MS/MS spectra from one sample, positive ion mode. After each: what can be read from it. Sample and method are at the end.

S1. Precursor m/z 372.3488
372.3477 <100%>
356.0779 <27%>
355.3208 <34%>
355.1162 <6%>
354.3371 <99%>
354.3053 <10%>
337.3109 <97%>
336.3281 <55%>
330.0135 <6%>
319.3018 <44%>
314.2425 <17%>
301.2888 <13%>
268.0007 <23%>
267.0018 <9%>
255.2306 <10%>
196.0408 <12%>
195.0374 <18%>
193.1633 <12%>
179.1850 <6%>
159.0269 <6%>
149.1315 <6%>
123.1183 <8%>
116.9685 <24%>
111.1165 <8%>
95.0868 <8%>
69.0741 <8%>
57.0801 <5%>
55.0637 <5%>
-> The ion is C22H46NO3+. Estimated probability 0.98. Elutes at 1.3 min.
Peak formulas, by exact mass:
111.1165 C8H15+
301.2888 C22H37+ loss of H9NO3
319.3018 C22H39O+ loss of 2 H2O + NH3
336.3281 C22H42NO+ loss of 2 H2O
337.3109 C22H41O2+ loss of H2O + NH3
354.3371 C22H44NO2+ loss of H2O
355.3208 C22H43O3+ loss of NH3
372.3477 C22H46NO3+ precursor

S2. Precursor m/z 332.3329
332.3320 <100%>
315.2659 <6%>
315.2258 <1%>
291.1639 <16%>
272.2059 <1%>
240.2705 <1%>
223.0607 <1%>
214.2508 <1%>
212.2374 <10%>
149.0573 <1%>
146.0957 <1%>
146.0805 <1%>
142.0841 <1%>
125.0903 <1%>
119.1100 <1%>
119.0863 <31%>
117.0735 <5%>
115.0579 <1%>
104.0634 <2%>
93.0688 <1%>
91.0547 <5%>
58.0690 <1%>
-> The ion is C23H42N+. Class: Benzene and substituted derivatives. Estimated probability 0.98. Elutes at 1.4 min.
Peak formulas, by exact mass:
91.0547 C7H7+
119.0863 C9H11+
212.2374 C14H30N+ loss of C9H12
332.3320 C23H42N+ precursor

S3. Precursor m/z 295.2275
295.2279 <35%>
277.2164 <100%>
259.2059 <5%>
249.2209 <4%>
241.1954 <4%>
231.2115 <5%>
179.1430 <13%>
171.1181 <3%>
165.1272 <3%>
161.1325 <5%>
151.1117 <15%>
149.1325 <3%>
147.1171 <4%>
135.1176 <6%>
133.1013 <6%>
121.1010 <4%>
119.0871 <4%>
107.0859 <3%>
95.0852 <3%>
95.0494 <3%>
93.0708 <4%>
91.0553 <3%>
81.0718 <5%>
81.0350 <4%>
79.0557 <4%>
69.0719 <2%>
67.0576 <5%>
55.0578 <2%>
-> Level 3: C18H30O3 | [M+H]+ | FA 18:3;O or isomer. Elutes at 0.8 min.
Peak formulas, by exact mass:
91.0553 C7H7+
93.0708 C7H9+
95.0852 C7H11+
107.0859 C8H11+ loss of C10H20O3
121.1010 C9H13+ loss of C9H18O3
133.1013 C10H13+ loss of C8H18O3
135.1176 C10H15+ loss of C8H16O3
147.1171 C11H15+ loss of C7H16O3
149.1325 C11H17+ loss of C7H14O3
151.1117 C10H15O+ loss of C8H16O2
161.1325 C12H17+ loss of C6H14O3
165.1272 C11H17O+ loss of C7H14O2
179.1430 C12H19O+ loss of C6H12O2
231.2115 C17H27+ loss of CH2O2 + H2O
241.1954 C18H25+ loss of 3 H2O
249.2209 C17H29O+ loss of CH2O2
259.2059 C18H27O+ loss of 2 H2O
277.2164 C18H29O2+ loss of H2O
295.2279 C18H31O3+ precursor

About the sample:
Sample origin: Rattus norvegicus
Run details: material: mammary gland fat pad; method: QTOF positive mode
Title: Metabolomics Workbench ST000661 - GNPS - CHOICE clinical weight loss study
